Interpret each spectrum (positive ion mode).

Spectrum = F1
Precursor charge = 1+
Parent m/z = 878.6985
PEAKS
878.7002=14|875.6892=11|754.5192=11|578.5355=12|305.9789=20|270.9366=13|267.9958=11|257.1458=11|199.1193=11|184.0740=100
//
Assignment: Lipid: PC O-44:5 (C52H96NO7P, [M+H]+). Sum composition; the individual chains are not resolved. Elutes at 582 s.

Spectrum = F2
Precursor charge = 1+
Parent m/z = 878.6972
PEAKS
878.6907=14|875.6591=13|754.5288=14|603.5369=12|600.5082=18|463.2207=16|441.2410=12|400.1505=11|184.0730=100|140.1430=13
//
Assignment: Level 3: PC O-44:5 | C52H96NO7P | [M+H]+. Sum composition; the individual chains are not resolved. Elutes at 487 s.
Annotated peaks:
  m/z 878.6907 C52H97NO7P+ precursor
  m/z 603.5369 C39H71O4+
  m/z 600.5082 C35H71NO4P+
  m/z 400.1505 C18H27NO7P+
  m/z 140.1430 C9H18N+

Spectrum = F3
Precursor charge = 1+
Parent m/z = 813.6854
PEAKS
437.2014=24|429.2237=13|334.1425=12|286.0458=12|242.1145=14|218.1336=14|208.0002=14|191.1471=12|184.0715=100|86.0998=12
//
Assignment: Level 3: SM 42:2;O2 | C47H93N2O6P | [M+H]+. Sum composition; the individual chains are not resolved. Elutes at 378 s.
Annotated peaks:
  m/z 242.1145 C8H21NO5P+
  m/z 208.0002 C5H7NO6P+

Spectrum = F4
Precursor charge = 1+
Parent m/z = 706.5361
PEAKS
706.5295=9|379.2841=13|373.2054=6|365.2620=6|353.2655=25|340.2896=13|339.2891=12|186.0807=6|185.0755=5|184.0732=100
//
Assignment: Level 3: PC 30:0 | C38H76NO8P | [M+H]+. Only the total of carbons and double bonds is known. Elutes at 503 s.
Annotated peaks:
  m/z 706.5295 C38H77NO8P+ precursor
  m/z 379.2841 C23H39O4+
  m/z 339.2891 C21H39O3+

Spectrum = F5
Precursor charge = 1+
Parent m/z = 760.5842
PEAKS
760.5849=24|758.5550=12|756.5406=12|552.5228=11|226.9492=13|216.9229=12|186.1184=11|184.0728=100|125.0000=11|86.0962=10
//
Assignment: Level 3: PC 34:1 | C42H82NO8P | [M+H]+. Elutes at 718 s.
Annotated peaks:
  m/z 760.5849 C42H83NO8P+ precursor
  m/z 125.0000 C2H6O4P+
  m/z 86.0962 C5H12N+

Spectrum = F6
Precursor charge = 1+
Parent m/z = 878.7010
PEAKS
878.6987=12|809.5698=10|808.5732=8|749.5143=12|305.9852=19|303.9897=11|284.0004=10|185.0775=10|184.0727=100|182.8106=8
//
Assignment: Lipid: PC O-44:5 (C52H96NO7P, [M+H]+). Only the total of carbons and double bonds is known. Elutes at 589 s.

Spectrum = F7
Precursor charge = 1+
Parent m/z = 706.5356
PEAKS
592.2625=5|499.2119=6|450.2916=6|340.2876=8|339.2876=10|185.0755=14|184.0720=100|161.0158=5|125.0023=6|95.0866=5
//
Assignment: phosphatidylcholine; PC 30:0; C38H76NO8P; [M+H]+. Sum composition; the individual chains are not resolved. Elutes at 434 s.
Annotated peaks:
  m/z 339.2876 C21H39O3+
  m/z 95.0866 C7H11+

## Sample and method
Sample origin: Homo sapiens
Mass spectrometer: maXis
Preparation in this study: Sputum thawed, extracted with ethyl acetate/methanol or ethanol, diluted in methanol with ampicillin standard; UPLC Kinetex C18 column, 0.1% formic acid water/acetonitrile gradient, Bruker maXis impact qTOF.
Material: sputum
Method: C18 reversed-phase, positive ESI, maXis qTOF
Project: Cross Sectional CF Sputum Samples
Accession: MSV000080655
